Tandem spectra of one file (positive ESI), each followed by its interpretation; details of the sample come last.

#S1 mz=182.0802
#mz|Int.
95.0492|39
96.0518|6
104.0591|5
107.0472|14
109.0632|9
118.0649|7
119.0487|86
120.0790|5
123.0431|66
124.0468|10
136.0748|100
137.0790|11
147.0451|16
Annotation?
C9H11NO3, seen as [M+H]+; assigned to Tyrosine, NC(Cc1ccc(O)cc1)C(=O)O. Class: Carboxylic acids and derivatives. Observed at 1.4 min.
Structure candidates for C9H11NO3 [M+H]+, most likely first: Tyrosine, NC(Cc1ccc(O)cc1)C(=O)O, p=0.95; something else, p=0.05
Peak formulas, by exact mass: 95.0492 C6H7O+; 118.0649 C8H8N+; 119.0487 C8H7O+; 123.0431 C7H7O2+; 136.0748 C8H10NO+ tyrosine immonium

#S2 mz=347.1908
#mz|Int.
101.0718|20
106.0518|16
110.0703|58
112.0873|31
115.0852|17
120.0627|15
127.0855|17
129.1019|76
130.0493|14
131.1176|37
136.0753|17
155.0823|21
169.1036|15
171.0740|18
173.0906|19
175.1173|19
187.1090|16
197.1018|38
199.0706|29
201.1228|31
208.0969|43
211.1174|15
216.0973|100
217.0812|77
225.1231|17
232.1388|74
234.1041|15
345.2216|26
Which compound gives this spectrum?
Likely formula C14H26N4O6 ([M+H]+, ion C14H27N4O6+). Observed at 1.6 min.
Peak formulas, by exact mass: 106.0518 C6H6N2+•; 110.0703 C5H8N3+; 115.0852 C5H11N2O+; 127.0855 C6H11N2O+; 129.1019 C6H13N2O+; 130.0493 C5H8NO3+; 131.1176 C6H15N2O+; 136.0753 C8H10NO+; 173.0906 C7H13N2O3+; 175.1173 C6H15N4O2+; 187.1090 C11H13N3+•; 199.0706 C8H11N2O4+; 201.1228 C9H17N2O3+; 208.0969 C11H14NO3+; 216.0973 C8H14N3O4+; 217.0812 C8H13N2O5+; 225.1231 C11H17N2O3+

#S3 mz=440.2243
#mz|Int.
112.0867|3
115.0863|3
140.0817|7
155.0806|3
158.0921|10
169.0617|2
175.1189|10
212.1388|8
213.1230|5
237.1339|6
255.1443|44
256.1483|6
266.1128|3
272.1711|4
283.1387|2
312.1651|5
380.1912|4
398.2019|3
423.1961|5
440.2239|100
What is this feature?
Likely formula C18H29N7O6 ([M+H]+, ion C18H30N7O6+). Class: Polypeptides. Observed at 1.7 min.
Structure candidates for C18H29N7O6 [M+H]+, most likely first: N=C(N)NCCCC(NC(=O)C1CCCN1C(=O)CNC(=O)C1CCC(=O)N1)C(=O)O (in silico), p=0.16; something else, p=0.84
Peak formulas, by exact mass: 112.0867 C5H10N3+; 115.0863 C5H11N2O+; 140.0817 C6H10N3O+; 155.0806 C7H11N2O2+; 158.0921 C6H12N3O2+; 175.1189 C6H15N4O2+; 212.1388 C10H18N3O2+; 213.1230 C10H17N2O3+; 237.1339 C11H17N4O2+; 255.1443 C11H19N4O3+; 266.1128 C12H16N3O4+; 272.1711 C11H22N5O3+; 283.1387 C12H19N4O4+; 312.1651 C13H22N5O4+; 380.1912 C17H26N5O5+; 398.2019 C17H28N5O6+; 423.1961 C18H27N6O6+; 440.2239 C18H30N7O6+ precursor

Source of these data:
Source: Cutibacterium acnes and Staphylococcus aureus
Acquired on: maXis
Preparation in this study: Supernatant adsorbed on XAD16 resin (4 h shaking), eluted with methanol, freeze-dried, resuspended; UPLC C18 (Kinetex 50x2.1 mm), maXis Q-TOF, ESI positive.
Sample: setting: anaerobic culture; material: culture supernatant XAD16 extract; strain: KPA171202 and JE2; treatment: coculture; method: C18 reversed phase, ESI positive, maXis Q-TOF; medium: BHI liquid medium
Title: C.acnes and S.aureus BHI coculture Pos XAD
